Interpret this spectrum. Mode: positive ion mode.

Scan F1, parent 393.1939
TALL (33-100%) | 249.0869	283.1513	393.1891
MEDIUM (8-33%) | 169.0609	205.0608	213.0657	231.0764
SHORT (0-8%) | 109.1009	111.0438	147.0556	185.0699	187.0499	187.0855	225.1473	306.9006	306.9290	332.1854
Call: No annotation. tR 280 s.

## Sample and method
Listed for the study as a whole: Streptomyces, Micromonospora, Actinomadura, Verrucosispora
Acquired on: Q Exactive
Preparation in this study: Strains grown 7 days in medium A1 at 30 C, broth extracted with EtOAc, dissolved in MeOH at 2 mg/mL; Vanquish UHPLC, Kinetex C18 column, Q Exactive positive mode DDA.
Sample: medium: medium A1; strain: PTE-040; extract: ethyl acetate; method: Q Exactive, C18, positive mode; material: bacterial culture crude extract; time: 7 days
Project: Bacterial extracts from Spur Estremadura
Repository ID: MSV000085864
